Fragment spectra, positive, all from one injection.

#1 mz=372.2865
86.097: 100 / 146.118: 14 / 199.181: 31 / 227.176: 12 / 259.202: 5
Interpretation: C19H38N3O4+; most likely C19H37N3O4 as [M+H]+. No structure assigned. Confidence 0.99. RT 520 s.
Fragment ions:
86.097 C5H12N+
146.118 C7H16NO2+
199.181 C11H23N2O+
227.176 C12H23N2O2+
259.202 C13H27N2O3+

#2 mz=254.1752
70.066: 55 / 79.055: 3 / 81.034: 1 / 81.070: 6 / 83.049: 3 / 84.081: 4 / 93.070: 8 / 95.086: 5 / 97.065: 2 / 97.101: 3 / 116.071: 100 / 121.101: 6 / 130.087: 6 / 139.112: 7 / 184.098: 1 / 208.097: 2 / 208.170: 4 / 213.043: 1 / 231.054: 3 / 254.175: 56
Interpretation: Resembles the [M+H-H2O]+ spectrum of 3-hydroxylauroyl proline (CCCCCCCCCC(O)CC(=O)N1CCCC1C(=O)O, m/z 296.2220); the precursor differs by -C3H6. Ion formula C14H24NO3+. Treat the relationship as a lead only. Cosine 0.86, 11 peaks. RT 521 s.
Fragment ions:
70.066 C4H8N+
79.055 C6H7+
81.070 C6H9+
93.070 C7H9+
95.086 C7H11+
97.065 C6H9O+
97.101 C7H13+
116.071 C5H10NO2+
121.101 C9H13+
139.112 C9H15O+
208.170 C13H22NO+ (loss of CH2O2)
254.175 precursor

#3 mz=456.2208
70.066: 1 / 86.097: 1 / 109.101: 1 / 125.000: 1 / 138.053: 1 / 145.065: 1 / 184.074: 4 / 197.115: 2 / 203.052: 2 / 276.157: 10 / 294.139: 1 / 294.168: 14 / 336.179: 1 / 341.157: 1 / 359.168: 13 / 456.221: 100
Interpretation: C20H35NNaO9+; most likely C20H35NO9 as [M+Na]+. No structure assigned. Class: Fatty Acyls. Confidence 0.98. RT 523 s.
Fragment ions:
70.066 C4H8N+
86.097 C5H12N+
109.101 C8H13+
138.053 C5H9NNaO2+
145.065 C10H9O+
197.115 C9H18NaO3+
203.052 C6H12NaO6+
276.157 C14H23NNaO3+
294.168 C14H25NNaO4+
336.179 C16H27NNaO5+
341.157 C15H26NaO7+
359.168 C15H28NaO8+ (loss of C5H7NO)
456.221 precursor

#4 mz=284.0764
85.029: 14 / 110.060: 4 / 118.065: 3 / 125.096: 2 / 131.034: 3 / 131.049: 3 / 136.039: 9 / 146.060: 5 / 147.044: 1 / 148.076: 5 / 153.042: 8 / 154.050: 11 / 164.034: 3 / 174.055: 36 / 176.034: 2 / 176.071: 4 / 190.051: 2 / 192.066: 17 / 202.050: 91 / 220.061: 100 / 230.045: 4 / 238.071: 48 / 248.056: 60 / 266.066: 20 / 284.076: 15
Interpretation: C12H14NO7+; most likely C12H13NO7 as [M+H]+. No structure assigned. Confidence 1.00. RT 524 s.
Fragment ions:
85.029 C4H5O2+
136.039 C7H6NO2+
146.060 C9H8NO+
148.076 C9H10NO+
154.050 C7H8NO3+
174.055 C10H8NO2+
192.066 C10H10NO3+ (loss of C2H4O4)
202.050 C11H8NO3+ (loss of CH6O4)
220.061 C11H10NO4+ (loss of CH2O2 + H2O)
238.071 C11H12NO5+ (loss of CH2O2)
248.056 C12H10NO5+ (loss of 2 H2O)
266.066 C12H12NO6+ (loss of H2O)
284.076 precursor
Candidates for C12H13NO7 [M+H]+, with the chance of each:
21% O=C(O)CCC(Nc1cc(C(=O)O)ccc1O)C(=O)O
4% O=C(O)CCC(Nc1c(O)cccc1C(=O)O)C(=O)O
75% none of these

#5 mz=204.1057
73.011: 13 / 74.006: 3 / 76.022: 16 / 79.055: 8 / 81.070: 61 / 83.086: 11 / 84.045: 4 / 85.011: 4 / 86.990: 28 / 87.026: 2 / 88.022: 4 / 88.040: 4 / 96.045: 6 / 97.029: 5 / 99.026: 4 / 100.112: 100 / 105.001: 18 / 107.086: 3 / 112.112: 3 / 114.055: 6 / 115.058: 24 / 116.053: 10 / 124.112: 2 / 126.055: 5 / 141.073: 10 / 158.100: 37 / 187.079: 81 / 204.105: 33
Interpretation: C9H18NO2S+; most likely C9H17NO2S as [M+H]+. No structure assigned. Class: Carboxylic acids and derivatives. Confidence 0.98. RT 524 s.
Fragment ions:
73.011 C3H5S+
76.022 C2H6NS+
79.055 C6H7+
81.070 C6H9+
83.086 C6H11+
85.011 C4H5S+
86.990 C3H3OS+
88.040 C3H6NO2+
96.045 C5H6NO+
97.029 C5H5O2+
99.026 C5H7S+
100.112 C6H14N+
105.001 C3H5O2S+ (loss of C6H13N)
114.055 C5H8NO2+ (loss of C4H10S)
115.058 C6H11S+ (loss of C3H7NO2)
116.053 C5H10NS+ (loss of C4H8O2)
126.055 C6H8NO2+ (loss of C3H10S)
141.073 C8H13S+ (loss of CH5NO2)
158.100 C8H16NS+ (loss of CH2O2)
187.079 C9H15O2S+ (loss of NH3)
204.105 precursor
Candidates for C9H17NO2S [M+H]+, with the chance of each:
27% 2-pentyl-1,3-thiazolidine-4-carboxylic acid, CCCCCC1NC(C(=O)O)CS1
12% 2-pentan-2-yl-1,3-thiazolidine-4-carboxylic acid, CCCC(C)C1NC(C(=O)O)CS1
4% CC(C)CCC1NC(C(=O)O)CS1 (in silico)
3% CCC(C)CC1NC(C(=O)O)CS1 (in silico)
54% none of these

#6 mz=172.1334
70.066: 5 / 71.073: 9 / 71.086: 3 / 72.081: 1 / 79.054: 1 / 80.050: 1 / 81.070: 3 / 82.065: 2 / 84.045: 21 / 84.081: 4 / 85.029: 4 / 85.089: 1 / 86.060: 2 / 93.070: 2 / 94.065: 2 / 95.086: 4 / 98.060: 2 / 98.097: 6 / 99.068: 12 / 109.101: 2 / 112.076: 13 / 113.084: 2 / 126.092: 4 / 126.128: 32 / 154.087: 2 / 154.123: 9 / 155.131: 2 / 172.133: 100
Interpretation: C9H18NO2+; most likely C9H17NO2 as [M+H]+. No structure assigned. Confidence 0.97. RT 524 s.
Fragment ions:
70.066 C4H8N+
71.086 C5H11+
80.050 C5H6N+ (loss of C4H12O2)
81.070 C6H9+ (loss of C3H9NO2)
82.065 C5H8N+ (loss of C4H10O2)
84.045 C4H6NO+ (loss of C5H12O)
84.081 C5H10N+ (loss of C4H8O2)
85.029 C4H5O2+ (loss of C5H13N)
86.060 C4H8NO+ (loss of C5H10O)
93.070 C7H9+ (loss of C2H9NO2)
94.065 C6H8N+ (loss of C3H10O2)
95.086 C7H11+ (loss of C2H7NO2)
98.060 C5H8NO+ (loss of C4H10O)
98.097 C6H12N+ (loss of C3H6O2)
109.101 C8H13+ (loss of CH5NO2)
112.076 C6H10NO+ (loss of C3H8O)
126.092 C7H12NO+ (loss of C2H6O)
126.128 C8H16N+ (loss of CH2O2)
154.123 C9H16NO+ (loss of H2O)
172.133 precursor

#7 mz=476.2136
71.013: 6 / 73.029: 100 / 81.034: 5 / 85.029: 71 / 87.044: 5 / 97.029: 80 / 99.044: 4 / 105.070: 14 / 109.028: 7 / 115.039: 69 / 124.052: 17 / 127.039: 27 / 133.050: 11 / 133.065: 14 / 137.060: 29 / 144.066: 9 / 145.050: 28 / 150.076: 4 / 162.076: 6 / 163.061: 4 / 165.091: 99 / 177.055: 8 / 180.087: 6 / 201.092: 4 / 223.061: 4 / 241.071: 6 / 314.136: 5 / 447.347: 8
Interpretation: C21H34NO11+; most likely C21H30O11 as [M+NH4]+. No structure assigned. Confidence 0.99. RT 526 s.
Fragment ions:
71.013 C3H3O2+
73.029 C3H5O2+
81.034 C5H5O+
85.029 C4H5O2+
87.044 C4H7O2+
97.029 C5H5O2+
105.070 C8H9+
109.028 C6H5O2+
115.039 C5H7O3+
124.052 C7H8O2+•
127.039 C6H7O3+
133.050 C5H9O4+
133.065 C9H9O+
137.060 C8H9O2+
145.050 C6H9O4+
150.076 C5H12NO4+
162.076 C6H12NO4+
163.061 C6H11O5+
165.091 C10H13O2+
177.055 C10H9O3+
180.087 C6H14NO5+
241.071 C11H13O6+
Candidates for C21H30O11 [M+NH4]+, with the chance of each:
44% Gein, C=CCc1ccc(OC2OC(COC3OCC(O)C(O)C3O)C(O)C(O)C2O)c(OC)c1
56% none of these

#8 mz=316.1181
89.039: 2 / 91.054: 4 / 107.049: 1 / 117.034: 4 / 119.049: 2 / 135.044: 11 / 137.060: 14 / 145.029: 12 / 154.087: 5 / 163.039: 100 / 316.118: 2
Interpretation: Composition C17H18NO5+; not identified further. Confidence 1.00. RT 526 s.
Fragment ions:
91.054 C7H7+
117.034 C8H5O+
135.044 C8H7O2+
137.060 C8H9O2+
145.029 C9H5O2+
154.087 C8H12NO2+
163.039 C9H7O3+
316.118 precursor

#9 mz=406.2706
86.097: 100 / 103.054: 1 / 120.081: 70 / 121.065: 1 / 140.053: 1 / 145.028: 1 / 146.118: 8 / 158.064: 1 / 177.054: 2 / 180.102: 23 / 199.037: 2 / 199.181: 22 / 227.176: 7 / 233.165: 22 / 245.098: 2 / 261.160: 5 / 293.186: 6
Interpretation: C22H36N3O4+; most likely C22H35N3O4 as [M+H]+. No structure assigned. Confidence 1.00. RT 528 s.
Fragment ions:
86.097 C5H12N+
120.081 C8H10N+
146.118 C7H16NO2+
180.102 C10H14NO2+
199.181 C11H23N2O+
227.176 C12H23N2O2+
233.165 C14H21N2O+
261.160 C15H21N2O2+
293.186 C16H25N2O3+
Candidates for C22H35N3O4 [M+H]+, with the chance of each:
19% COC(=O)C(Cc1ccccc1)NC(=O)C(CC(C)C)NC(=O)C(N)CC(C)C (in silico)
81% none of these

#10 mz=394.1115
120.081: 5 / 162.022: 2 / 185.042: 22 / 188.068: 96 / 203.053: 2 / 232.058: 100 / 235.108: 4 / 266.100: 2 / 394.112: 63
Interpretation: C16H21NNaO9+; most likely C16H21NO9 as [M+Na]+. No structure assigned. Confidence 0.97. RT 528 s.
Fragment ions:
120.081 C8H10N+
185.042 C6H10NaO5+
188.068 C9H11NNaO2+
232.058 C10H11NNaO4+
394.112 precursor
Candidates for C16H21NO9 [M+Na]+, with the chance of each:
45% O=C(NC(Cc1ccccc1)C(=O)O)OC1OC(CO)C(O)C(O)C1O
55% none of these

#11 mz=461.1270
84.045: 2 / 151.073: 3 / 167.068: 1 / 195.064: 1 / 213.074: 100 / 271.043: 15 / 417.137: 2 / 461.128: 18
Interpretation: C17H26NaO13+; most likely C17H26O13 as [M+Na]+. No structure assigned. Confidence 0.99. RT 530 s.
Fragment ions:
213.074 C8H14NaO5+
271.043 C9H12NaO8+
461.128 precursor

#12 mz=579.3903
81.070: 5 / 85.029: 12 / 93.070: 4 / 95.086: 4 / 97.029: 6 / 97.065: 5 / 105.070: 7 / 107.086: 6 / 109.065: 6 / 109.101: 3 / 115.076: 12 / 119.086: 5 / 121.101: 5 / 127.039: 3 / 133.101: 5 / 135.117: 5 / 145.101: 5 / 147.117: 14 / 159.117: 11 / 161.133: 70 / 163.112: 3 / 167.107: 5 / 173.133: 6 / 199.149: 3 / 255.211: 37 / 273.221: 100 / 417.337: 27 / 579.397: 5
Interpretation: Formula C33H54O8, ion [M+H]+. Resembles Timosaponin a1 (CC1CCC2(OC1)OC1CC3C4CCC5CC(OC6OC(CO)C(O)C(O)C6O)CCC5(C)C4CCC3(C)C1C2C) but not peak for peak; possibly an isomer. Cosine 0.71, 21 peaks. RT 531 s.
Fragment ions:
81.070 C6H9+
85.029 C4H5O2+
95.086 C7H11+
97.029 C5H5O2+
105.070 C8H9+
107.086 C8H11+
115.076 C6H11O2+
121.101 C9H13+
127.039 C6H7O3+
133.101 C10H13+
145.101 C11H13+
147.117 C11H15+
159.117 C12H15+
161.133 C12H17+
173.133 C13H17+
255.211 C19H27+
273.221 C19H29O+
579.397 precursor

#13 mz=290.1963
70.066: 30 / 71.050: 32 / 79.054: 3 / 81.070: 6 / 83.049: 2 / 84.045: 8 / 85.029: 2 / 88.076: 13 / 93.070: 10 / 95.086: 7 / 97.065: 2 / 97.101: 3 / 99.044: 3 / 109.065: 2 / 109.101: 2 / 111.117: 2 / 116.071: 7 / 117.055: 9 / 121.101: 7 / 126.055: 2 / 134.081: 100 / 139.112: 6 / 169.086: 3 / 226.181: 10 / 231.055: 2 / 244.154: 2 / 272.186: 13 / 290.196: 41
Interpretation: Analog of 3-hydroxynonanoyl threonine (CCCCCCC(O)CC(=O)NC(C(=O)O)C(C)O); mass difference +14.0157, +CH2. So [M+H]+ of C14H27NO5. The link is tentative. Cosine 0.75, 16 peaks. RT 534 s.
Fragment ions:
70.066 C4H8N+
79.054 C6H7+
81.070 C6H9+
84.045 C4H6NO+
88.076 C4H10NO+
93.070 C7H9+
95.086 C7H11+
97.065 C6H9O+
97.101 C7H13+
109.101 C8H13+
111.117 C8H15+
116.071 C5H10NO2+
121.101 C9H13+
134.081 C5H12NO3+
139.112 C9H15O+
226.181 C13H24NO2+ (loss of CH2O2 + H2O)
272.186 C14H26NO4+ (loss of H2O)
290.196 precursor

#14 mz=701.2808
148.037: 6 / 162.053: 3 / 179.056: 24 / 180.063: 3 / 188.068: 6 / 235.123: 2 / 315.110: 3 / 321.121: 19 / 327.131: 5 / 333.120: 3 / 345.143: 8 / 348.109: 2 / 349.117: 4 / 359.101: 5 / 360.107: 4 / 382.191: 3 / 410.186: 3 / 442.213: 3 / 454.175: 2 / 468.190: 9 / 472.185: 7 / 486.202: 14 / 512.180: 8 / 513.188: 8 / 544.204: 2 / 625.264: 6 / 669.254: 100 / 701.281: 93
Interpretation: C35H42N4NaO10+; most likely C35H42N4O10 as [M+Na]+. No structure assigned. Confidence 0.96. RT 536 s.
Fragment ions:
148.037 C6H7NNaO2+
179.056 C6H11O6+
188.068 C9H11NNaO2+
321.121 C17H18N2NaO3+
345.143 C16H22N2NaO5+
349.117 C18H18N2NaO4+
359.101 C19H16N2NaO4+
468.190 C26H27N3NaO4+
472.185 C25H27N3NaO5+
512.180 C27H27N3NaO6+
625.264 C33H38N4NaO7+ (loss of C2H4O3)
669.254 C34H38N4NaO9+ (loss of CH4O)
701.281 precursor
Candidates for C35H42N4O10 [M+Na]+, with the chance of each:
40% Hv-NCC-1, COC(=O)C1C(=O)c2c([nH]c(Cc3[nH]c(C=O)c(C)c3CCO)c2C)C1c1[nH]c(CC2NC(=O)C(C(O)CO)=C2C)c(C)c1CCC(=O)O
60% none of these

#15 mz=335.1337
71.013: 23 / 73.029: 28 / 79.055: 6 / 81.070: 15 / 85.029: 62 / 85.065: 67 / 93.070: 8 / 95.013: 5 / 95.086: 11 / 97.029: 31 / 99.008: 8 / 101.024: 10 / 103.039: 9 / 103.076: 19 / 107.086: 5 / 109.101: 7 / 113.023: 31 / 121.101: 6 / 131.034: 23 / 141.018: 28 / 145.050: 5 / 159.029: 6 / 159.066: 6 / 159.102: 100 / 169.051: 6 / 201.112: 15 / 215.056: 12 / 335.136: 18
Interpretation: Composition C14H23O9+; not identified further. Confidence 0.98. RT 536 s.
Fragment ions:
71.013 C3H3O2+
73.029 C3H5O2+
79.055 C6H7+
81.070 C6H9+
85.029 C4H5O2+
85.065 C5H9O+
93.070 C7H9+
95.013 C5H3O2+
95.086 C7H11+
97.029 C5H5O2+
99.008 C4H3O3+
101.024 C4H5O3+
103.039 C4H7O3+
103.076 C5H11O2+
107.086 C8H11+
109.101 C8H13+
113.023 C5H5O3+
121.101 C9H13+
131.034 C5H7O4+
141.018 C6H5O4+
145.050 C6H9O4+
159.029 C6H7O5+
159.066 C7H11O4+
159.102 C8H15O3+
169.051 C8H9O4+
201.112 C10H17O4+
215.056 C9H11O6+
335.136 precursor

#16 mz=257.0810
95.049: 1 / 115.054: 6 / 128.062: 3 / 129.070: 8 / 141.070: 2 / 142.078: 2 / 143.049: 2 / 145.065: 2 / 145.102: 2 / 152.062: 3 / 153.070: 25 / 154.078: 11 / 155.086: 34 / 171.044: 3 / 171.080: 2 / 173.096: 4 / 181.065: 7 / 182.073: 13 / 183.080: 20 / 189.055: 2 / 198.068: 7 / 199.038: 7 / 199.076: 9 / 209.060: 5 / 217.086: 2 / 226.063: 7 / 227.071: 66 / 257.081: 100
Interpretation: Composition C15H13O4+; not identified further. Confidence 0.99. RT 540 s.
Fragment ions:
115.054 C9H7+
129.070 C10H9+
153.070 C12H9+
154.078 C12H10+•
155.086 C12H11+
171.044 C11H7O2+ (loss of C4H6O2)
173.096 C12H13O+ (loss of C3O3)
181.065 C13H9O+ (loss of C2H4O3)
182.073 C13H10O+•
183.080 C13H11O+ (loss of C2H2O3)
199.076 C13H11O2+ (loss of C2H2O2)
209.060 C14H9O2+ (loss of CH4O2)
226.063 C14H10O3+•
227.071 C14H11O3+ (loss of CH2O)
257.081 precursor

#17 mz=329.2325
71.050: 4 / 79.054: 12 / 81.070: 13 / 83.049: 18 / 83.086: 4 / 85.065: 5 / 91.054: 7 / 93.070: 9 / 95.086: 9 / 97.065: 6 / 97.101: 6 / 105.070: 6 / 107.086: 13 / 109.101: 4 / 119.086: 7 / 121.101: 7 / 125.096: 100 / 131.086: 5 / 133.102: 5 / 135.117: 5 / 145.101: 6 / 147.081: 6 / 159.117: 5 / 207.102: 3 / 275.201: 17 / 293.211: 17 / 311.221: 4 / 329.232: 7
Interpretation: Composition C18H33O5+; not identified further. Confidence 1.00. RT 547 s.
Fragment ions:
71.050 C4H7O+
79.054 C6H7+
81.070 C6H9+
83.049 C5H7O+
85.065 C5H9O+
91.054 C7H7+
93.070 C7H9+
95.086 C7H11+
97.065 C6H9O+
97.101 C7H13+
105.070 C8H9+
107.086 C8H11+
109.101 C8H13+
119.086 C9H11+
121.101 C9H13+
125.096 C8H13O+
131.086 C10H11+
133.102 C10H13+
135.117 C10H15+
145.101 C11H13+
147.081 C10H11O+
159.117 C12H15+
275.201 C18H27O2+ (loss of 3 H2O)
293.211 C18H29O3+ (loss of 2 H2O)
329.232 precursor

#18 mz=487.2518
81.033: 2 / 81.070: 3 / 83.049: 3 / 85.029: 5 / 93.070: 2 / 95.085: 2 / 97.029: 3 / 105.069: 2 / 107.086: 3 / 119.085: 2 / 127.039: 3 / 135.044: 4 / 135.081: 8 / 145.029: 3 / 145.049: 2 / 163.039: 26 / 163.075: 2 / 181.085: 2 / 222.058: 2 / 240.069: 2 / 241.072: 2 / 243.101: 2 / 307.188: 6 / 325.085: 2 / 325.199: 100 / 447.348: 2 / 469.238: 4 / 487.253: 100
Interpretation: C22H40NaO10+; most likely C22H40O10 as [M+Na]+. No structure assigned. Confidence 0.95. RT 547 s.
Fragment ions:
85.029 C4H5O2+
135.081 C9H11O+
163.039 C9H7O3+
307.188 C16H28NaO4+
325.199 C16H30NaO5+
487.253 precursor

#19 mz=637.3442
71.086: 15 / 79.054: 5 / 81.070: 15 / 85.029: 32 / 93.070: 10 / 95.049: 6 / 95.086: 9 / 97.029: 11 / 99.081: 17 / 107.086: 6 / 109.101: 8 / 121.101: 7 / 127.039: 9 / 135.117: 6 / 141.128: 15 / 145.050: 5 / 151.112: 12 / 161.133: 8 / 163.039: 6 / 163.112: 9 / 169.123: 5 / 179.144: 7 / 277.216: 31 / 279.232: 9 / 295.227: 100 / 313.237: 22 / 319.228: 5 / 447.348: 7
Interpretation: Composition C30H53O14+; not identified further. Confidence 0.95. RT 548 s.
Fragment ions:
71.086 C5H11+
79.054 C6H7+
81.070 C6H9+
85.029 C4H5O2+
93.070 C7H9+
95.049 C6H7O+
95.086 C7H11+
97.029 C5H5O2+
99.081 C6H11O+
107.086 C8H11+
109.101 C8H13+
121.101 C9H13+
127.039 C6H7O3+
135.117 C10H15+
141.128 C9H17O+
145.050 C6H9O4+
151.112 C10H15O+
161.133 C12H17+
163.039 C9H7O3+
163.112 C11H15O+
169.123 C10H17O2+
179.144 C12H19O+
277.216 C18H29O2+
279.232 C18H31O2+
295.227 C18H31O3+
313.237 C18H33O4+
319.228 C20H31O3+
447.348 C28H47O4+

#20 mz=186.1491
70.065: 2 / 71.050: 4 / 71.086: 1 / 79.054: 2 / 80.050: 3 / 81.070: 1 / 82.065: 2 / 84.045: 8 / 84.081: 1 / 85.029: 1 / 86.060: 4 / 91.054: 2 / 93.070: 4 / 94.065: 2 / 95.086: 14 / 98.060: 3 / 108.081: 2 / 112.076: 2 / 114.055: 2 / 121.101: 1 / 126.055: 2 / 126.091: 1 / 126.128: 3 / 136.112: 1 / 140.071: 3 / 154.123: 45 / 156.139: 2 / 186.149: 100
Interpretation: Composition C10H20NO2+; not identified further. Confidence 0.96. RT 548 s.
Fragment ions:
70.065 C4H8N+
71.050 C4H7O+
79.054 C6H7+
80.050 C5H6N+
84.045 C4H6NO+
86.060 C4H8NO+
93.070 C7H9+ (loss of C3H11NO2)
94.065 C6H8N+ (loss of C4H12O2)
95.086 C7H11+ (loss of C3H9NO2)
98.060 C5H8NO+ (loss of C5H12O)
108.081 C7H10N+ (loss of C3H10O2)
112.076 C6H10NO+ (loss of C4H10O)
114.055 C5H8NO2+ (loss of C5H12)
126.128 C8H16N+ (loss of C2H4O2)
154.123 C9H16NO+ (loss of CH4O)
186.149 precursor

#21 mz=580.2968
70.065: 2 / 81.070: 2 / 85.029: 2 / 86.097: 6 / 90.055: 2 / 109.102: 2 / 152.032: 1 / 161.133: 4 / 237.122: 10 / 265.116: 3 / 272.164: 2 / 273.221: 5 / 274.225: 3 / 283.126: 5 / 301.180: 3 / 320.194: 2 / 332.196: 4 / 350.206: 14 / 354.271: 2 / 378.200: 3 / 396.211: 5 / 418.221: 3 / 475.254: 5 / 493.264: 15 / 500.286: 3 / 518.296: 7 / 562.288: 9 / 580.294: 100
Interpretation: C25H43N5NaO9+; most likely C25H43N5O9 as [M+Na]+. No structure assigned. Confidence 0.97. RT 550 s.
Fragment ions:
70.065 C4H8N+
81.070 C6H9+
85.029 C4H5O2+
86.097 C5H12N+
90.055 C3H8NO2+
109.102 C8H13+
152.032 C5H7NNaO3+
161.133 C12H17+
237.122 C10H18N2NaO3+
265.116 C11H18N2NaO4+
272.164 C17H22NO2+
273.221 C19H29O+
283.126 C11H20N2NaO5+
301.180 C19H25O3+
350.206 C16H29N3NaO4+
354.271 C14H36N5O5+
493.264 C22H38N4NaO7+ (loss of C3H5NO2)
518.296 C24H41N5NaO6+ (loss of CH2O3)
580.294 precursor

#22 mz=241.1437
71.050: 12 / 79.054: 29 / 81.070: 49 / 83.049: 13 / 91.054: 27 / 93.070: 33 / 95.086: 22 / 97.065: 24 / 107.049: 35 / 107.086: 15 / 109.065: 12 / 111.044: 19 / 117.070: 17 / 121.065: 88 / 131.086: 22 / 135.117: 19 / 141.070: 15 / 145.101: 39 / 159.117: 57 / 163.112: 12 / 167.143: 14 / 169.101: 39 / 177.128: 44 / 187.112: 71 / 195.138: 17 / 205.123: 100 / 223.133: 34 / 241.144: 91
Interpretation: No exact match. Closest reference: Isolactarorufin, CC1(C)CC2C(C1)C(C)(O)C13CC1(COC3=O)C2O ([M+H]+ 267.1591), shifted by -26.0157 (-C2H2). That gives C13H20O4 ([M+H]+). The formula is firmer than the structure. RT 552 s.
Fragment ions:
79.054 C6H7+
81.070 C6H9+
91.054 C7H7+
93.070 C7H9+
95.086 C7H11+
107.049 C7H7O+
107.086 C8H11+
109.065 C7H9O+
117.070 C9H9+
121.065 C8H9O+
131.086 C10H11+
135.117 C10H15+
141.070 C11H9+
145.101 C11H13+ (loss of C2H8O4)
159.117 C12H15+ (loss of CH6O4)
163.112 C11H15O+ (loss of C2H6O3)
169.101 C13H13+ (loss of H8O4)
177.128 C12H17O+ (loss of CH2O2 + H2O)
187.112 C13H15O+ (loss of 3 H2O)
195.138 C12H19O2+ (loss of CH2O2)
205.123 C13H17O2+ (loss of 2 H2O)
223.133 C13H19O3+ (loss of H2O)
241.144 precursor

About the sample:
Organism or sample type: Solanum lycopersicum
MS platform: Q Exactive
Study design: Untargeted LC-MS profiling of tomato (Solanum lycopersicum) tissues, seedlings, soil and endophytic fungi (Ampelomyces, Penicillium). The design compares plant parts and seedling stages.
Sample metadata: material: Locular Tissue; method: Scherzo column, positive ESI, Q Exactive; extract: methanol-water (1:1)
Title: Tomato Endophyte Positive Mode
